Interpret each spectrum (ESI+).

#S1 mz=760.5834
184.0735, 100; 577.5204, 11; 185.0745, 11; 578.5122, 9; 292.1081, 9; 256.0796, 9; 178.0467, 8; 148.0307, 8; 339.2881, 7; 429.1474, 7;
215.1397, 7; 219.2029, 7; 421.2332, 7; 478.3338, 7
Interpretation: Lipid PC 34:1 (C42H82NO8P, [M+H]+); chains and positions are not fixed. Retention 7.2 min.
Peaks: m/z 292.1081 C15H19NO3P+; m/z 339.2881 C21H39O3+; m/z 421.2332 C20H38O7P+; m/z 577.5204 C37H69O4+; m/z 578.5122 C36H68NO4+

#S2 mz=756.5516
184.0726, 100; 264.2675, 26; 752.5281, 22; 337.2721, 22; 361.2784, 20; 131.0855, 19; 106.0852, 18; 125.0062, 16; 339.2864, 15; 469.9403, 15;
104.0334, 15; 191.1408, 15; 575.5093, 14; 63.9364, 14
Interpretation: Lipid: PC 34:3 (C42H78NO8P, [M+H]+). Retention 7.7 min.
Peaks: m/z 104.0334 C3H6NO3+; m/z 106.0852 C4H12NO2+; m/z 131.0855 C10H11+; m/z 264.2675 C18H34N+; m/z 337.2721 C21H37O3+; m/z 361.2784 C26H35N+•

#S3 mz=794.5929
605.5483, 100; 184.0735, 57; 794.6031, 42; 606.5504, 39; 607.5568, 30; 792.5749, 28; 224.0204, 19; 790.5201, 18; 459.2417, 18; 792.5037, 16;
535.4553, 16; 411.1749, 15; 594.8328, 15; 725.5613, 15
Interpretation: Precursor ion composition C42H85NO10P+; no structure assigned. Retention 8.1 min.
Peaks: m/z 224.0204 C9H6NO6+; m/z 535.4553 C30H63O7+; m/z 605.5483 C39H73O4+

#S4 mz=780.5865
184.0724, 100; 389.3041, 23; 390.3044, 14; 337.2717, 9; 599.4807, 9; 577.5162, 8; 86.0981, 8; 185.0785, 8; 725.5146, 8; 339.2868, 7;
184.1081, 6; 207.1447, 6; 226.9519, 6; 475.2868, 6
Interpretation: Ion formula probably C45H83NO7P+. Retention 8.7 min.
Peaks: m/z 337.2717 C21H37O3+; m/z 389.3041 C25H41O3+; m/z 577.5162 C37H69O4+

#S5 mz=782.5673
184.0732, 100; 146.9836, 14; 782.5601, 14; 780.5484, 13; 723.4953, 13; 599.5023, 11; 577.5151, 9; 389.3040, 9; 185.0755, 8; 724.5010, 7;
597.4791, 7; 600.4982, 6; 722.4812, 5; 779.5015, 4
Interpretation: Composition C42H82NNaO8P+; not identified further. Likely class: Glycerophospholipids. Retention 10.0 min.
Peaks: m/z 146.9836 C4H4O4P+; m/z 600.4982 C36H67NNaO4+; m/z 723.4953 C39H73NaO8P+; m/z 782.5601 C42H82NNaO8P+ precursor

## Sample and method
Organism: Homo sapiens
MS platform: maXis
Study design: Cross-sectional and some longitudinal sputum samples from adult patients were profiled by untargeted LC-MS/MS to relate sputum metabolome to disease severity and microbiome. Samples were extracted with ethyl acetate/methanol and with ethanol.
Method: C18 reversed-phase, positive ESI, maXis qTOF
Material: sputum
Data set: Cross Sectional CF Sputum Samples
Tags: cystic fibrosis, sputum
